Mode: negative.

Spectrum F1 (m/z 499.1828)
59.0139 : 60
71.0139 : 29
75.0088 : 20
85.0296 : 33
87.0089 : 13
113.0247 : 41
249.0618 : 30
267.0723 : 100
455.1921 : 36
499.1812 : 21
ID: C23H31O12-; most likely C23H32O12 as [M-H]-. No structure assigned. (p = 0.99). CE 27.5.
Assigned peaks: 59.0139 = C2H3O2- | 71.0139 = C3H3O2- | 75.0088 = C2H3O3- | 85.0296 = C4H5O2- | 87.0089 = C3H3O3- | 113.0247 = C5H5O3- | 249.0618 = C9H13O8- | 267.0723 = C9H15O9- | 455.1921 = C22H31O10- (loss of CO2) | 499.1812 = C23H31O12- (precursor)

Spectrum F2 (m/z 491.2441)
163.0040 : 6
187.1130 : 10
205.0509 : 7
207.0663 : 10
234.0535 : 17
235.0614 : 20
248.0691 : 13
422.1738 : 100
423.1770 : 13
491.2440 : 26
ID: Formula C30H36O6 ([M-H]-), rings plus double bonds: 13. No structure assigned. CE 27.5.
Assigned peaks: 187.1130 = C13H15O- | 205.0509 = C11H9O4- | 207.0663 = C11H11O4- | 234.0535 = C12H10O5-• | 235.0614 = C12H11O5- | 248.0691 = C13H12O5-• | 422.1738 = C25H26O6-• | 491.2440 = C30H35O6- (precursor)

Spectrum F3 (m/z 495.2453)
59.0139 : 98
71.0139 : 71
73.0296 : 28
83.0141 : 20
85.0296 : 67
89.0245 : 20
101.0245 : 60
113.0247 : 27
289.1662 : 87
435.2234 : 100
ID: C22H39O12-; most likely C20H36O10 as [M+CH3COO]-. No structure assigned. (p = 0.80). CE 27.5.
Assigned peaks: 59.0139 = C2H3O2- | 71.0139 = C3H3O2- | 73.0296 = C3H5O2- | 83.0141 = C4H3O2- | 85.0296 = C4H5O2- | 89.0245 = C3H5O3- | 101.0245 = C4H5O3- | 113.0247 = C5H5O3- | 289.1662 = C14H25O6- | 435.2234 = C20H35O10- (loss of C2H4O2)
Structure candidates for C20H36O10 [M+CH3COO]-, most likely first: C=CC(CCCCC)OC1OC(COC2OC(C)C(O)C(O)C2O)C(O)C(O)C1O, p=0.24 | not listed, p=0.76

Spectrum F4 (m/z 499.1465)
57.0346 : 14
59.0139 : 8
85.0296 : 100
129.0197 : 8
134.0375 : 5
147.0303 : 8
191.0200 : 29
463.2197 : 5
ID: C22H27O13-; most likely C22H28O13 as [M-H]-. No structure assigned. (p = 0.98). CE 27.5.
Assigned peaks: 57.0346 = C3H5O- | 59.0139 = C2H3O2- | 85.0296 = C4H5O2- | 129.0197 = C5H5O4- | 147.0303 = C5H7O5- | 191.0200 = C6H7O7-

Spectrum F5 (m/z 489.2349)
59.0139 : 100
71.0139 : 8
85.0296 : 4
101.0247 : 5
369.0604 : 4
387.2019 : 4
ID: The ion is C23H37O11-. (p = 0.92). CE 27.5.
Assigned peaks: 59.0139 = C2H3O2- | 71.0139 = C3H3O2- | 85.0296 = C4H5O2- | 101.0247 = C4H5O3-

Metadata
Organism listed for the study: Rhynchosia volubilis
Acquired on: Q Exactive
Title: Reference metabolome of Rhynchosia volubilis, several tissues, redundant spectra removed
